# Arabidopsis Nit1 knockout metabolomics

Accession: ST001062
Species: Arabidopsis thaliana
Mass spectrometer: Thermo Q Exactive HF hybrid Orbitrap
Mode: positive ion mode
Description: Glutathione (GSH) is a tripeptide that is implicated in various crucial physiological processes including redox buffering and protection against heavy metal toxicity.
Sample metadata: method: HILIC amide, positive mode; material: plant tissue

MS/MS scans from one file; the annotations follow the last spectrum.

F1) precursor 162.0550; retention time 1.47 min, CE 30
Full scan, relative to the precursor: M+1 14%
- Very strong [> 60 %]: 162.055
- Medium [5–25 %]: 150.055	134.060 [C8H8NO+ loss of CO]	132.044 [C8H6NO+ loss of CH2O]	104.050 [C7H6N+ loss of C2H2O2]
- Weak [≤ 5 %]: 160.051	147.032 [C8H5NO2+•]	144.044 [C9H6NO+ loss of H2O]	120.045 [C7H6NO+ loss of C2H2O]	116.049 [C8H6N+ loss of CH2O2]	106.065 [C7H8N+ loss of C2O2]	98.060	91.054 [C7H7+ loss of C2HNO2]	87.026
F2) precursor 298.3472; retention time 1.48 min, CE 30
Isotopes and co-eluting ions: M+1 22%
- Very strong [> 60 %]: 298.347 [C20H44N+ precursor]
- Weak [≤ 5 %]: 74.096 [C4H12N+]	57.070 [C4H9+]
F3) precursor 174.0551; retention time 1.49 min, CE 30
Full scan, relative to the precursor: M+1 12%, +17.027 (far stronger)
- Very strong [> 60 %]: 146.060 [C9H8NO+ loss of CO]
- Weak [≤ 5 %]: 132.044
F4) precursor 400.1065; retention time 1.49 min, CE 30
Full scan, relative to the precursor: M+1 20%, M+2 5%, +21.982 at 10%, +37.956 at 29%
- Very strong [> 60 %]: 176.071 [C10H10NO2+]
- Strong [25–60 %]: 204.066 [C11H10NO3+]
- Medium [5–25 %]: 222.076 [C11H12NO4+]
- Weak [≤ 5 %]: 162.055
F5) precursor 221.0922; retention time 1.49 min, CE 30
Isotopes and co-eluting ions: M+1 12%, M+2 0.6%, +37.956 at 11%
- Very strong [> 60 %]: 176.071 [C10H10NO2+ loss of CH3NO]
- Medium [5–25 %]: 204.066 [C11H10NO3+ loss of NH3]	162.055 [C9H8NO2+ loss of C2H5NO]
- Weak [≤ 5 %]: 221.093 [C11H13N2O3+ precursor]
F6) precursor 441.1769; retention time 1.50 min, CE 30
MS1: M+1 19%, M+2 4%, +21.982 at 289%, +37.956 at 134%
- Very strong [> 60 %]: 221.093 [C11H13N2O3+]	204.066 [C11H10NO3+]	176.071 [C10H10NO2+]
- Medium [5–25 %]: 62.991	51.985	51.934
F7) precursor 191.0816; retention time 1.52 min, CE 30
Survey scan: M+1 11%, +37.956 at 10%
- Very strong [> 60 %]: 146.060 [C9H8NO+ loss of CH3NO]
- Medium [5–25 %]: 174.055 [C10H8NO2+ loss of NH3]
- Weak [≤ 5 %]: 191.082 [C10H11N2O2+ precursor]
F8) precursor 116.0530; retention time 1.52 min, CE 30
- Very strong [> 60 %]: 116.053 [C5H10NS+ precursor]
- Medium [5–25 %]: 99.026 [C5H7S+ loss of NH3]	82.065 [C5H8N+ loss of H2S]	70.065 [C4H8N+ loss of CH2S]	59.991 [CH2NS+ loss of C4H8]
- Weak [≤ 5 %]: 83.073	65.039 [C5H5+ loss of H5NS]	55.055 [C4H7+ loss of CH3NS]
F9) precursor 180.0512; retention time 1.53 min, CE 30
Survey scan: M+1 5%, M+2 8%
- Very strong [> 60 %]: 116.053 [C5H10NS+ loss of CH4OS]
F10) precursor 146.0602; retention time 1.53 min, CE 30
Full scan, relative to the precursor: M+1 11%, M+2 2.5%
- Very strong [> 60 %]: 146.060 [C9H8NO+ precursor]
- Medium [5–25 %]: 128.050 [C9H6N+ loss of H2O]
- Weak [≤ 5 %]: 118.065 [C8H8N+ loss of CO]	101.042	98.060	87.026	82.065	65.006	61.011	55.055
F11) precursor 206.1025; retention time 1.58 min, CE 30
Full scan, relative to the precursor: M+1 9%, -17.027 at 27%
- Very strong [> 60 %]: 85.065 [C5H9O+]
- Medium [5–25 %]: 87.008 [C3H3O3+]
- Weak [≤ 5 %]: 105.018
F12) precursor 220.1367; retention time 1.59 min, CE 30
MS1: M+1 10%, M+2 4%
- Very strong [> 60 %]: 203.110 [C10H19O2S+ loss of NH3]
- Medium [5–25 %]: 220.137 [C10H22NO2S+ precursor]	175.115 [C9H19OS+ loss of CH3NO]	69.070 [C5H9+]
- Weak [≤ 5 %]: 139.112 [C9H15O+ loss of CH7NOS]	137.096	121.101	111.117 [C8H15+]	109.101	95.086 [C7H11+]	93.070
F13) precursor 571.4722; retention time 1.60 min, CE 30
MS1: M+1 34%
- Very strong [> 60 %]: 571.472 [C37H63O4+ precursor]
- Strong [25–60 %]: 69.070 [C5H9+]
- Medium [5–25 %]: 135.117 [C10H15+]	121.101 [C9H13+]	111.117 [C8H15+]	109.101 [C8H13+]	107.086 [C8H11+]	97.101 [C7H13+]	95.086 [C7H11+]	93.070 [C7H9+]	83.086 [C6H11+]	81.070 [C6H9+]	79.054 [C6H7+]	71.086 [C5H11+]	67.054 [C5H7+]	57.070 [C4H9+]	55.055 [C4H7+]
- Weak [≤ 5 %]: 261.222 [C18H29O+]	161.133 [C12H17+]	149.133 [C11H17+]	147.117 [C11H15+]	145.101 [C11H13+]	133.101 [C10H13+]	131.086 [C10H11+]	119.086 [C9H11+]	105.070 [C8H9+]	91.054 [C7H7+]	85.101 [C6H13+]
F14) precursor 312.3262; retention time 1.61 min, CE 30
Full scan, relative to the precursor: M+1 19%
- Very strong [> 60 %]: 312.326 [C20H42NO+ precursor]
- Medium [5–25 %]: 239.237 [C16H31O+ loss of C4H11N]	74.096 [C4H12N+]
- Weak [≤ 5 %]: 109.101 [C8H13+]	95.086 [C7H11+]	85.101 [C6H13+]	83.085 [C6H11+]	81.070 [C6H9+]	78.078	71.049 [C4H7O+]	57.070 [C4H9+]
F15) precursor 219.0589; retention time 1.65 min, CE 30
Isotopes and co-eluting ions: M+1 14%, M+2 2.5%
- Very strong [> 60 %]: 146.060 [C9H8NO+ loss of C2H3NS]
- Strong [25–60 %]: 187.033 [C10H7N2S+ loss of CH4O]	128.050 [C9H6N+ loss of C2H5NOS]
- Medium [5–25 %]: 219.058 [C11H11N2OS+ precursor]	179.040	141.001	95.049 [C6H7O+]
- Weak [≤ 5 %]: 188.040	186.079	171.055	155.061	105.045	53.039
F16) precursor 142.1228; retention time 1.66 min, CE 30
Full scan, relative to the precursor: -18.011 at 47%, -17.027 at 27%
- Very strong [> 60 %]: 142.123 [C8H16NO+ precursor]	70.065 [C4H8N+ loss of C4H8O]
- Strong [25–60 %]: 114.092 [C6H12NO+ loss of C2H4]	97.101 [C7H13+ loss of CH3NO]	96.081 [C6H10N+ loss of C2H6O]	83.086 [C6H11+ loss of C2H5NO]	55.055 [C4H7+ loss of C4H9NO]
- Medium [5–25 %]: 125.096 [C8H13O+ loss of NH3]	108.884
F17) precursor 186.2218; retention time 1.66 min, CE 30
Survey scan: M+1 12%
- Very strong [> 60 %]: 186.222 [C12H28N+ precursor]
- Medium [5–25 %]: 130.159 [C8H20N+ loss of C4H8]
- Weak [≤ 5 %]: 151.076	123.081	74.097 [C4H12N+]	57.070 [C4H9+]
F18) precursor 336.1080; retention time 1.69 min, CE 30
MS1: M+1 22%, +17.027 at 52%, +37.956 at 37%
- Very strong [> 60 %]: 160.076 [C10H10NO+]
- Medium [5–25 %]: 336.108 [C16H18NO7+ precursor]	146.060 [C9H8NO+]
- Weak [≤ 5 %]: 192.066	174.055 [C10H8NO2+]
F19) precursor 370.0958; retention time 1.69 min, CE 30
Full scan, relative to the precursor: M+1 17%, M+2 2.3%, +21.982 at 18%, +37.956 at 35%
- Very strong [> 60 %]: 146.060 [C9H8NO+]
- Strong [25–60 %]: 192.066 [C10H10NO3+]	174.055 [C10H8NO2+]
- Weak [≤ 5 %]: 127.039	109.028	99.044	97.028 [C5H5O2+]	85.011	81.033	69.034 [C4H5O+]
F20) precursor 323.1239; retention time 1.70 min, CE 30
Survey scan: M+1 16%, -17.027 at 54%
- Very strong [> 60 %]: 130.065 [C9H8N+]
- Medium [5–25 %]: 306.097 [C15H16NO6+ loss of NH3]	147.064	146.060 [C9H8NO+]
- Weak [≤ 5 %]: 214.114

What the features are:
F1 (162.0550): Ion formula C9H8NO2+; adduct and structure open.
F2 (298.3472): Ion formula C20H44N+; adduct and structure open. Likely class: Organonitrogen compounds.
F3 (174.0551): Ion formula C10H8NO2+; adduct and structure open.
Ranked candidates: (2-oxo-2,3-dihydro-1H-indol-3-yl)acetic acid, O=C(O)CC1C(O)=Nc2ccccc21 as [M+H-H2O]+ 30%; 2-quinolinecarboxylic acid, O=C(O)c1ccc2ccccc2n1 as [M+H]+ 10%; N-Phenylmaleimide, O=C1C=CC(=O)N1c1ccccc1 as [M+H]+ 7%; other 53%
F4 (400.1065): Tentative composition C17H22NO8S+.
F5 (221.0922): Ion C11H13N2O3+, likely [M+H]+ of C11H12N2O3; structure open.
Ranked candidates for C11H12N2O3 [M+H]+: 5-hydroxy-l-tryptophan, NC(Cc1c[nH]c2ccc(O)cc12)C(=O)O 24%; 2-(5-methoxy-2-oxo-1,3-dihydroindol-3-yl)acetamide, COc1ccc2c(c1)C(CC(N)=O)C(=O)N2 5%; 2-(6-hydroxy-5-methoxy-1H-indol-3-yl)acetamide, COc1cc2c(CC(N)=O)c[nH]c2cc1O 5%; other 66%
F6 (441.1769): Ion formula C22H25N4O6+; adduct and structure open.
F7 (191.0816): Ion formula C10H11N2O2+; adduct and structure open. Likely class: Indoles and derivatives.
F8 (116.0530): Ion formula C5H10NS+; adduct and structure open.
F9 (180.0512): Ion C6H14NOS2+, likely [M+H]+ of C6H13NOS2; structure open.
F10 (146.0602): Ion formula C9H8NO+; adduct and structure open.
F11 (206.1025): Ion formula C8H16NO5+; adduct and structure open.
F12 (220.1367): Ion formula C10H22NO2S+; adduct and structure open.
F13 (571.4722): Ion formula C37H63O4+; adduct and structure open. Likely class: Glycerolipids.
F14 (312.3262): Ion formula C20H42NO+; adduct and structure open.
F15 (219.0589): Ion formula C11H11N2OS+; adduct and structure open.
F16 (142.1228): Ion formula C8H16NO+; adduct and structure open.
Ranked candidates for C8H17NO2 [M+H-H2O]+: Pregabalin, CC(C)CC(CN)CC(=O)O 18%; 3-aminooctanoic acid, CCCCCC(N)CC(=O)O 3%; other 79%
F17 (186.2218): Ion formula C12H28N+; adduct and structure open. Likely class: Organonitrogen compounds.
F18 (336.1080): Ion formula C16H18NO7+; adduct and structure open.
F19 (370.0958): Ion C16H20NO7S+, likely [M+H]+ of C16H19NO7S; structure open.
F20 (323.1239): Ion formula C15H19N2O6+; adduct and structure open.
Ranked candidates: O=C1OC2C(O)COC2(O)C1(O)Cc1c[nH]c2ccccc12 as [M+NH4]+ 24%; NCc1cn(C2OC(C(=O)O)C(O)C(O)C2O)c2ccccc12 as [M+H]+ (in silico) 9%; O=C1OC2C(O)COC2(OCc2c[nH]c3ccccc23)C1O as [M+NH4]+ 5%; other 62%
